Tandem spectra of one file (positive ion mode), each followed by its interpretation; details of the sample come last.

{"spectrum": "F1", "precursor_charge": "1+", "parent_mz": 477.2849, "peaks": [[67.0551, 122, "C5H7+"], [81.0343, 172, "C5H5O+"], [81.0706, 172, "C6H9+"], [83.0863, 125, "C6H11+"], [93.0704, 127, "C7H9+"], [95.0498, 123, "C6H7O+"], [97.1020, 123, "C7H13+"], [107.0861, 122, "C8H11+"], [121.0653, 104, "C8H9O+"], [125.0963, 239, "C8H13O+"], [147.1170, 106, "C11H15+"], [163.1116, 101, "C11H15O+"], [189.1124, 273, "C9H17O4+"], [193.1226, 387, "C12H17O2+"], [227.1267, 226], [233.1532, 162, "C15H21O2+"], [267.1597, 401, "C15H23O4+"], [273.1492, 187, "C17H21O3+"], [339.2317, 96, "C23H31O2+"], [341.2114, 98, "C22H29O3+"], [349.2164, 187, "C24H29O2+"], [357.2433, 175, "C23H33O3+"], [367.2270, 640, "C24H31O3+"], [385.2372, 950, "C24H33O4+"], [403.2488, 340, "C24H35O5+"], [433.2600, 142, "C25H37O6+"], [459.2744, 999, "C27H39O6+"], [477.2867, 592, "precursor"]]}
Annotation: Ion formula C27H41O7+; adduct and structure open. Confidence 0.99. RT = 331 s

{"spectrum": "F2", "precursor_charge": "1+", "parent_mz": 464.2501, "peaks": [[57.0344, 35], [69.0342, 27], [73.0291, 153, "C3H5O2+"], [79.0549, 44, "C6H7+"], [85.0290, 69, "C4H5O2+"], [91.0547, 37, "C7H7+"], [93.0704, 847, "C7H9+"], [97.0289, 100, "C5H5O2+"], [107.0859, 999, "C8H11+"], [115.0393, 151, "C5H7O3+"], [127.0392, 49, "C6H7O3+"], [133.0497, 44, "C5H9O4+"], [135.1170, 400, "C10H15+"], [145.0496, 61, "C6H9O4+"], [150.0763, 31, "C5H12NO4+"]]}
Annotation: Level 3: C21H34O10 | [M+NH4]+ | CC1(C)C2CC=C(COC3OC(COC4OCC(O)(CO)C4O)C(O)C(O)C3O)C1C2 or isomer The isomer [(1S,5R)-6,6-Dimethylbicyclo[3.1.1]hept-2-en-2-yl]methyl 6-O-alpha-L-arabinopyranosyl-beta-D-glucopyranoside (CC1(C)C2CC=C(COC3OC(COC4OCC(O)C(O)C4O)C(O)C(O)C3O)C1C2) fits about as well. RT = 322 s

{"spectrum": "F3", "precursor_charge": "1+", "parent_mz": 561.1586, "peaks": [[317.0845, 198, "C11H18NaO9+"], [453.1005, 999, "C18H22NaO12+"], [561.1581, 476, "precursor"]]}
Annotation: C25H30NaO13+; most likely C25H30O13 as [M+Na]+. No structure assigned. Confidence 1.00. RT = 331 s

{"spectrum": "F4", "precursor_charge": "1+", "parent_mz": 477.2855, "peaks": [[67.0551, 90, "C5H7+"], [79.0549, 108, "C6H7+"], [81.0705, 114, "C6H9+"], [83.0861, 84, "C6H11+"], [97.1016, 121, "C7H13+"], [107.0859, 117, "C8H11+"], [109.1015, 99, "C8H13+"], [119.0858, 72, "C9H11+"], [121.0653, 73, "C8H9O+"], [125.0967, 202, "C8H13O+"], [135.0808, 73, "C9H11O+"], [145.0649, 72, "C10H9O+"], [153.0912, 97, "C9H13O2+"], [189.1127, 234, "C9H17O4+"], [193.1227, 235, "C12H17O2+"], [227.1276, 120, "C12H19O4+"], [233.1538, 173, "C15H21O2+"], [245.1538, 77, "C16H21O2+"], [267.1589, 179, "C15H23O4+"], [273.1481, 172, "C17H21O3+"], [339.2324, 97, "C23H31O2+"], [349.2166, 235, "C24H29O2+"], [357.2437, 120, "C23H33O3+"], [367.2276, 595, "C24H31O3+"], [385.2375, 999, "C24H33O4+"], [403.2485, 292, "C24H35O5+"], [459.2745, 939, "C27H39O6+"], [477.2878, 581, "precursor"]]}
Annotation: Ion formula C27H41O7+; adduct and structure open. Confidence 0.99. RT = 356 s

{"spectrum": "F5", "precursor_charge": "1+", "parent_mz": 839.1315, "peaks": [[69.0342, 66, "C4H5O+"], [81.0341, 129, "C5H5O+"], [97.0290, 22], [109.0288, 134, "C6H5O2+"], [127.0392, 60, "C6H7O3+"], [219.0289, 46, "C11H7O5+"], [235.0239, 92, "C11H7O6+"], [245.0085, 31], [247.0237, 24], [259.0242, 27], [263.0186, 43, "C12H7O7+"], [273.0030, 36], [275.0187, 83, "C13H7O7+"], [276.0266, 35], [277.0344, 999, "C13H9O7+"], [291.0136, 48, "C13H7O8+"], [300.9982, 28], [303.0137, 823], [305.0291, 23], [319.0086, 121], [331.0080, 21], [375.0710, 41, "C18H15O9+"], [393.0817, 244, "C18H17O10+"], [519.1137, 47, "C24H23O13+"], [839.1274, 22, "precursor"]]}
Annotation: Ion formula C38H31O22+; adduct and structure open. Confidence 0.98. RT = 309 s

{"spectrum": "F6", "precursor_charge": "1+", "parent_mz": 459.2749, "peaks": [[81.0341, 304, "C5H5O+"], [81.0705, 47, "C6H9+"], [83.0861, 125, "C6H11+"], [91.0546, 58, "C7H7+"], [95.0492, 136, "C6H7O+"], [107.0861, 49, "C8H11+"], [109.1014, 45, "C8H13+"], [111.0809, 77, "C7H11O+"], [119.0857, 50, "C9H11+"], [121.1013, 70, "C9H13+"], [131.0854, 72, "C10H11+"], [133.1020, 67, "C10H13+"], [147.1163, 69, "C11H15+"], [157.1014, 83, "C12H13+"], [175.1118, 140, "C12H15O+"], [189.1122, 44, "C9H17O4+"], [193.1227, 479, "C12H17O2+"], [273.1487, 103, "C17H21O3+"], [297.1197, 52], [333.9713, 67], [334.0044, 50], [349.2165, 127, "C24H29O2+"], [357.2428, 80, "C23H33O3+"], [367.2272, 402, "C24H31O3+"], [385.2375, 332, "C24H33O4+"], [403.2493, 59, "C24H35O5+"], [441.2655, 89, "C27H37O5+"], [459.2764, 999, "precursor"]]}
Annotation: Ion formula C27H39O6+; adduct and structure open. Confidence 0.96. RT = 325 s

{"spectrum": "F7", "precursor_charge": "1+", "parent_mz": 455.2261, "peaks": [[245.0637, 29, "C8H14NaO7+"], [275.1624, 6], [289.1115, 9], [303.1053, 112, "C11H20NaO8+"], [307.1221, 24], [385.1836, 169, "C17H30NaO8+"], [397.1859, 8], [409.1534, 151], [427.1651, 24], [455.2260, 999, "precursor"]]}
Annotation: C21H36NaO9+; most likely C21H36O9 as [M+Na]+. No structure assigned. Confidence 0.93. RT = 280 s

{"spectrum": "F8", "precursor_charge": "1+", "parent_mz": 609.1825, "peaks": [[71.0499, 184, "C4H7O+"], [85.0290, 206, "C4H5O2+"], [129.0549, 73, "C6H9O3+"], [287.0548, 54, "C15H11O6+"], [299.0555, 245, "C16H11O6+"], [301.0713, 48, "C16H13O6+"], [311.0553, 49, "C17H11O6+"], [313.0706, 205, "C17H13O6+"], [315.0502, 488, "C16H11O7+"], [325.0720, 51, "C18H13O6+"], [327.0499, 77, "C17H11O7+"], [329.0664, 91, "C17H13O7+"], [339.0490, 50, "C18H11O7+"], [339.0867, 110, "C19H15O6+"], [341.0663, 50, "C18H13O7+"], [353.0293, 52], [367.0814, 435, "C20H15O7+"], [369.0608, 48, "C19H13O8+"], [381.0961, 128, "C21H17O7+"], [383.0763, 71, "C20H15O8+"], [395.0766, 871], [409.0925, 495], [413.0871, 706, "C21H17O9+"], [427.1027, 999, "C22H19O9+"], [431.0979, 341, "C21H19O10+"], [445.1133, 617, "C22H21O10+"], [463.1240, 243, "C22H23O11+"], [563.3093, 63]]}
Annotation: C28H33O15+; most likely C28H32O15 as [M+H]+. No structure assigned. Likely class: Flavonoids. Confidence 0.98. RT = 301 s

{"spectrum": "F9", "precursor_charge": "1+", "parent_mz": 550.3234, "peaks": [[109.1015, 62, "C8H13+"], [119.0858, 59, "C9H11+"], [135.1170, 129, "C10H15+"], [175.1483, 95, "C13H19+"], [193.1589, 170, "C13H21O+"], [211.1694, 999, "C13H23O2+"]]}
Annotation: C26H48NO11+; most likely C26H44O11 as [M+NH4]+. No structure assigned. Confidence 0.96. RT = 278 s

{"spectrum": "F10", "precursor_charge": "1+", "parent_mz": 534.2189, "peaks": [[57.0343, 33], [69.0343, 40, "C4H5O+"], [73.0291, 160, "C3H5O2+"], [85.0290, 146, "C4H5O2+"], [85.0654, 216, "C5H9O+"], [97.0289, 173, "C5H5O2+"], [115.0394, 233, "C5H7O3+"], [121.0288, 49, "C7H5O2+"], [127.0393, 89, "C6H7O3+"], [133.0498, 61, "C5H9O4+"], [139.0391, 999, "C7H7O3+"], [145.0497, 178, "C6H9O4+"], [163.0602, 43, "C6H11O5+"], [199.0969, 28], [205.0868, 28], [229.1072, 41, "C11H17O5+"], [241.0700, 34], [259.0818, 22], [325.1230, 20]]}
Annotation: C23H36NO13+; most likely C23H32O13 as [M+NH4]+. No structure assigned. Confidence 0.99. RT = 313 s

{"spectrum": "F11", "precursor_charge": "1+", "parent_mz": 484.2763, "peaks": [[69.0342, 45, "C4H5O+"], [71.0863, 208, "C5H11+"], [73.0291, 90, "C3H5O2+"], [85.0291, 82, "C4H5O2+"], [97.0289, 76, "C5H5O2+"], [99.0810, 935, "C6H11O+"], [115.0394, 172, "C5H7O3+"], [127.0392, 44, "C6H7O3+"], [129.1278, 167, "C8H17O+"], [133.0495, 74, "C5H9O4+"], [145.0497, 40], [155.0859, 27], [155.1427, 25], [173.1539, 999, "C10H21O2+"], [184.0734, 47], [241.0719, 25], [304.1167, 26], [461.9130, 22]]}
Annotation: C21H42NO11+; most likely C21H38O11 as [M+NH4]+. No structure assigned. Likely class: Fatty Acyls. Confidence 0.98. RT = 308 s

{"spectrum": "F12", "precursor_charge": "1+", "parent_mz": 542.2147, "peaks": [[108.0811, 30], [110.0969, 48, "C7H12N+"], [138.0916, 170, "C8H12NO+"], [166.0865, 999, "C9H12NO2+"], [206.0813, 33], [283.1079, 46, "C16H15N2O3+"], [295.1086, 44, "C17H15N2O3+"], [299.1043, 58, "C16H15N2O4+"], [301.1184, 59, "C16H17N2O4+"], [311.1037, 35], [313.1186, 42, "C17H17N2O4+"], [321.0884, 25], [327.0980, 172, "C17H15N2O5+"], [339.0981, 201, "C18H15N2O5+"], [341.1139, 51, "C18H17N2O5+"], [353.1125, 30], [359.1237, 303, "C18H19N2O6+"], [371.1251, 209, "C19H19N2O6+"], [371.1715, 31], [418.1752, 39], [446.1710, 165, "C25H24N3O5+"], [448.1884, 43, "C25H26N3O5+"], [464.1824, 275, "C25H26N3O6+"], [466.1944, 63], [474.1662, 47, "C26H24N3O6+"], [492.1773, 503, "C26H26N3O7+"], [506.1921, 46, "C27H28N3O7+"], [524.2029, 119, "C27H30N3O8+"]]}
Annotation: C27H32N3O9+; most likely C27H31N3O9 as [M+H]+. No structure assigned. Confidence 0.99. RT = 283 s

{"spectrum": "F13", "precursor_charge": "1+", "parent_mz": 537.1250, "peaks": [[53.0394, 17], [69.0343, 87, "C4H5O+"], [81.0341, 480, "C5H5O+"], [85.0290, 155, "C4H5O2+"], [97.0288, 21], [99.0446, 67, "C5H7O2+"], [109.0288, 627, "C6H5O2+"], [127.0392, 141, "C6H7O3+"], [219.0294, 61, "C11H7O5+"], [235.0238, 372, "C11H7O6+"], [245.0087, 105], [247.0238, 23], [263.0189, 204, "C12H7O7+"], [273.0030, 100], [275.0184, 58, "C13H7O7+"], [291.0136, 222, "C13H7O8+"], [300.9971, 35], [303.0126, 16], [319.0086, 232], [337.0189, 88, "C14H9O10+"], [361.0196, 18], [375.0723, 38, "C18H15O9+"], [393.0818, 177, "C18H17O10+"], [445.0393, 101], [463.0434, 77], [477.1035, 17], [519.1146, 16], [537.1246, 999, "precursor"]]}
Annotation: Tentative composition C24H25O14+. Confidence 0.81. RT = 297 s

{"spectrum": "F14", "precursor_charge": "1+", "parent_mz": 476.2136, "peaks": [[57.0343, 170, "C3H5O+"], [61.0292, 88, "C2H5O2+"], [69.0342, 127, "C4H5O+"], [73.0291, 682, "C3H5O2+"], [85.0290, 340, "C4H5O2+"], [87.0447, 23, "C4H7O2+"], [91.0396, 30], [97.0289, 447, "C5H5O2+"], [109.0288, 28, "C6H5O2+"], [115.0393, 707, "C5H7O3+"], [127.0392, 212, "C6H7O3+"], [132.0657, 29], [133.0498, 177, "C5H9O4+"], [133.0645, 35], [137.0598, 90], [144.0658, 66], [145.0497, 310, "C6H9O4+"], [150.0763, 69, "C5H12NO4+"], [162.0762, 61], [163.0602, 56, "C6H11O5+"], [165.0912, 999, "C10H13O2+"], [180.0869, 50, "C6H14NO5+"], [189.0914, 31, "C12H13O2+"], [223.0601, 57, "C11H11O5+"], [241.0708, 67, "C11H13O6+"], [259.0816, 33, "C11H15O7+"], [261.1116, 33, "C15H17O4+"], [295.1027, 25, "C11H19O9+"]]}
Annotation: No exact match. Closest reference: a known compound, CC(C)=CCc1cc(OC2OC(COC3OCC(O)(CO)C3O)C(O)C(O)C2O)ccc1O ([M+NH4]+ 490.2283), shifted by -14.0157 (-CH2). Likely C21H30O11, observed as [M+NH4]+. Treat the relationship as a lead only. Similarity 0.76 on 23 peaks. RT = 289 s

{"spectrum": "F15", "precursor_charge": "1+", "parent_mz": 595.1669, "peaks": [[71.0499, 110, "C4H7O+"], [85.0290, 154, "C4H5O2+"], [129.0548, 65, "C6H9O3+"], [287.0550, 74, "C15H11O6+"], [299.0552, 302, "C16H11O6+"], [311.0551, 43, "C17H11O6+"], [313.0700, 22], [323.0552, 26], [325.0723, 22], [327.0498, 49, "C17H11O7+"], [329.0658, 70, "C17H13O7+"], [339.0493, 22], [339.0872, 39], [351.0503, 25], [353.0659, 48, "C19H13O7+"], [367.0814, 183, "C20H15O7+"], [369.0606, 84, "C19H13O8+"], [385.0919, 62, "C20H17O8+"], [395.0764, 490], [413.0869, 999, "C21H17O9+"], [431.0975, 777, "C21H19O10+"], [449.1084, 194, "C21H21O11+"]]}
Annotation: Ion formula C27H31O15+; adduct and structure open. Confidence 1.00. RT = 280 s

{"spectrum": "F16", "precursor_charge": "1+", "parent_mz": 506.2237, "peaks": [[57.0343, 44, "C3H5O+"], [61.0292, 24, "C2H5O2+"], [69.0342, 33, "C4H5O+"], [73.0291, 169, "C3H5O2+"], [85.0290, 80, "C4H5O2+"], [97.0290, 127, "C5H5O2+"], [115.0393, 163, "C5H7O3+"], [127.0392, 54, "C6H7O3+"], [133.0498, 46, "C5H9O4+"], [144.0658, 36], [145.0498, 67, "C6H9O4+"], [154.0624, 26], [162.0764, 38], [163.0752, 104, "C10H11O2+"], [180.0870, 25], [195.1017, 999, "C11H15O3+"]]}
Annotation: Level 3: related to the [M+NH4]+ ion of Gaultherin, COC(=O)c1ccccc1OC1OC(COC2OCC(O)C(O)C2O)C(O)C(O)C1O, with +C3H6 (+42.0470 Da). So [M+NH4]+ of C22H32O12. The formula is firmer than the structure. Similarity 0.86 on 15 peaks. RT = 290 s

{"spectrum": "F17", "precursor_charge": "1+", "parent_mz": 602.3181, "peaks": [[61.0292, 30], [69.0342, 40, "C4H5O+"], [69.0706, 34], [81.0706, 192, "C6H9+"], [85.0290, 612, "C4H5O2+"], [91.0396, 40], [95.0860, 31], [97.0289, 132, "C5H5O2+"], [109.0290, 45, "C6H5O2+"], [111.1171, 104, "C8H15+"], [123.1172, 40], [127.0393, 236, "C6H7O3+"], [137.0599, 999, "C8H9O2+"], [137.1327, 103, "C10H17+"], [145.0497, 474, "C6H9O4+"], [151.0757, 107, "C9H11O2+"], [163.0602, 94, "C6H11O5+"], [163.0756, 91, "C10H11O2+"], [165.0910, 26], [177.0912, 519, "C11H13O2+"], [179.1064, 27], [180.0871, 66, "C6H14NO5+"], [189.0913, 25], [191.1068, 129, "C12H15O2+"], [205.1228, 28], [217.1226, 25], [261.1848, 197, "C17H25O2+"], [273.1850, 35]]}
Annotation: C29H48NO12+; most likely C29H44O12 as [M+NH4]+. No structure assigned. Confidence 0.92. RT = 319 s

{"spectrum": "F18", "precursor_charge": "1+", "parent_mz": 591.1717, "peaks": [[71.0499, 173, "C4H7O+"], [85.0290, 219, "C4H5O2+"], [129.0548, 84, "C6H9O3+"], [301.0704, 72, "C16H13O6+"], [313.0707, 410, "C17H13O6+"], [325.0704, 82, "C18H13O6+"], [327.0871, 33, "C18H15O6+"], [337.0706, 34, "C19H13O6+"], [339.0879, 43, "C19H15O6+"], [341.0667, 56, "C18H13O7+"], [343.0802, 107, "C18H15O7+"], [353.0644, 27, "C19H13O7+"], [353.1033, 57, "C20H17O6+"], [355.0804, 27, "C19H15O7+"], [365.0656, 34, "C20H13O7+"], [367.0826, 73], [381.0979, 230, "C21H17O7+"], [383.0764, 81, "C20H15O8+"], [399.1078, 84, "C21H19O8+"], [409.0920, 570, "C22H17O8+"], [427.1025, 999, "C22H19O9+"], [445.1131, 597, "C22H21O10+"]]}
Annotation: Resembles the [M+H]+ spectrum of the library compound (CC1OC(c2c(O)cc3oc(-c4ccc(O)cc4)cc(=O)c3c2O)C(OC2OC(C)C(O)C(O)C2O)C(O)C1=O, m/z 561.1603); the precursor differs by +CH2O. Formula C28H30O14, [M+H]+. The link is tentative. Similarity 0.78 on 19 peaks. RT = 315 s

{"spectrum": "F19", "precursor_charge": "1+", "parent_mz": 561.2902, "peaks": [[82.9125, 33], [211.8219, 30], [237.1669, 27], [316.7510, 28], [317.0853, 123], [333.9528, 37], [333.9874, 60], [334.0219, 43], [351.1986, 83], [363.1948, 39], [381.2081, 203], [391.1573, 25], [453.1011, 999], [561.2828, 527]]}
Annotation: Unassigned. RT = 334 s

{"spectrum": "F20", "precursor_charge": "1+", "parent_mz": 518.2245, "peaks": [[57.0344, 75, "C3H5O+"], [61.0293, 45, "C2H5O2+"], [69.0343, 85, "C4H5O+"], [73.0291, 314, "C3H5O2+"], [79.0549, 26], [85.0290, 406, "C4H5O2+"], [85.0654, 321, "C5H9O+"], [91.0395, 27], [97.0289, 316, "C5H5O2+"], [105.0340, 149, "C7H5O+"], [109.0288, 23], [109.0652, 22], [115.0394, 398, "C5H7O3+"], [123.0444, 999, "C7H7O2+"], [127.0392, 231, "C6H7O3+"], [133.0497, 107, "C5H9O4+"], [145.0497, 559, "C6H9O4+"], [150.0761, 38], [163.0603, 212, "C6H11O5+"], [189.0914, 187, "C12H13O2+"], [199.0968, 31], [211.0969, 23], [223.0598, 29], [229.1074, 64, "C11H17O5+"], [241.0703, 48, "C11H13O6+"], [259.0808, 35], [285.0976, 72, "C13H17O7+"], [295.1023, 26]]}
Annotation: C23H36NO12+; most likely C23H32O12 as [M+NH4]+. No structure assigned. Confidence 0.99. RT = 302 s

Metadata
Species: Geranium maculatum
Mass spectrometer: Orbitrap Fusion
Setting: botanical garden, adult live plants
Material: leaf
Project: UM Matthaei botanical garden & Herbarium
Tags: Plant peptides
Accession: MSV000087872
